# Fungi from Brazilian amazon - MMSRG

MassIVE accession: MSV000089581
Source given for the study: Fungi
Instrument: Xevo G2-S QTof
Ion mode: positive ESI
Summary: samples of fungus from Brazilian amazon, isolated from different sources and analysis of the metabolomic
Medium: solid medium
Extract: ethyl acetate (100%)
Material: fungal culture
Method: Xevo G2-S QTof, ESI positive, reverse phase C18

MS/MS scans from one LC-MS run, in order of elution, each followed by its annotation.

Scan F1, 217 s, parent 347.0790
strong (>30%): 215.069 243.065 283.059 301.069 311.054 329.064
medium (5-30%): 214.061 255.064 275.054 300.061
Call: C17H15O8+; most likely C17H14O8 as [M+H]+. No structure assigned.
Peak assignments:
  329.064: C17H13O7+ (loss of H2O)
  311.054: C17H11O6+ (loss of 2 H2O)
  301.069: C16H13O6+ (loss of CH2O2)
  283.059: C16H11O5+ (loss of CH2O2 + H2O)
  275.054: C14H11O6+ (loss of C3H4O2)
  255.064: C15H11O4+ (loss of C2H4O4)
  243.065: C14H11O4+ (loss of C3H4O4)
  215.069: C13H11O3+ (loss of C4H4O5)

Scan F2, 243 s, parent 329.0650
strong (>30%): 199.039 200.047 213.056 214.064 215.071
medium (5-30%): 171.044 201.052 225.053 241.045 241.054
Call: C17H13O7+; most likely C17H12O7 as [M+H]+. No structure assigned.
Peak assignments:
  225.053: C14H9O3+ (loss of C3H4O4)
  215.071: C13H11O3+ (loss of C4H2O4)
  213.056: C13H9O3+ (loss of C4H4O4)
  199.039: C12H7O3+ (loss of C5H6O4)
  171.044: C11H7O2+ (loss of C6H6O5)
Chance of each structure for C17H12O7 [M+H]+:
  aflatoxin G1, COc1cc2c(c3oc(=O)c4c(c13)CCOC4=O)C1C=COC1O2: 24%
  Aflatoxin M1, COc1cc2c(c3oc(=O)c4c(c13)CCC4=O)C1(O)C=COC1O2: 6%
  other: 70%

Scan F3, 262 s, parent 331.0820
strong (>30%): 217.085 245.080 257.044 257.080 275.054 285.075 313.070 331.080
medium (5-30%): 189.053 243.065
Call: Ion formula C17H15O7+; adduct and structure open.
Peak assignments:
  331.080: C17H15O7+ precursor
  313.070: C17H13O6+ (loss of H2O)
  285.075: C16H13O5+ (loss of CH2O2)
  275.054: C14H11O6+ (loss of C3H4O)
  257.080: C15H13O4+ (loss of C2H2O3)
  257.044: C14H9O5+ (loss of C3H6O2)
  245.080: C14H13O4+ (loss of C3H2O3)
  243.065: C14H11O4+ (loss of C3H4O3)
  217.085: C13H13O3+ (loss of C4H2O4)
  189.053: C11H9O3+ (loss of C6H6O4)

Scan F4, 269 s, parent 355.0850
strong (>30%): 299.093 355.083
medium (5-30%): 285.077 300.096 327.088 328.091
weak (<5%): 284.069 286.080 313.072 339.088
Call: C19H15O7+; most likely C19H14O7 as [M+H]+. No structure assigned.
Peak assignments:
  355.083: C19H15O7+ precursor
  327.088: C18H15O6+ (loss of CO)
  313.072: C17H13O6+ (loss of C2H2O)
  299.093: C17H15O5+ (loss of C2O2)
  285.077: C16H13O5+ (loss of C3H2O2)
Chance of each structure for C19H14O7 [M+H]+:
  COc1cccc2oc3c4c(cc(OC)c3c(=O)c12)OC1OC2OC2C41: 18%
  COc1cccc2oc3c4c(cc(OC)c3c(=O)c12)OC1OC=CC41O: 17%
  COc1ccc(O)c2c(=O)c3c(OC)c4c(cc3oc12)C1C=COC1O4: 6%
  other: 59%

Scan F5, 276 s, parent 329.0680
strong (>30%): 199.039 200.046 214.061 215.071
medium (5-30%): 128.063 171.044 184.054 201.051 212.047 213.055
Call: C17H13O7+; most likely C17H12O7 as [M+H]+. No structure assigned. Class: Coumarins and derivatives.
Peak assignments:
  215.071: C13H11O3+ (loss of C4H2O4)
  213.055: C13H9O3+ (loss of C4H4O4)
  199.039: C12H7O3+ (loss of C5H6O4)
  171.044: C11H7O2+ (loss of C6H6O5)
Chance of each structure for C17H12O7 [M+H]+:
  aflatoxin G1, COc1cc2c(c3oc(=O)c4c(c13)CCOC4=O)C1C=COC1O2: 24%
  Aflatoxin M1, COc1cc2c(c3oc(=O)c4c(c13)CCC4=O)C1(O)C=COC1O2: 6%
  other: 70%
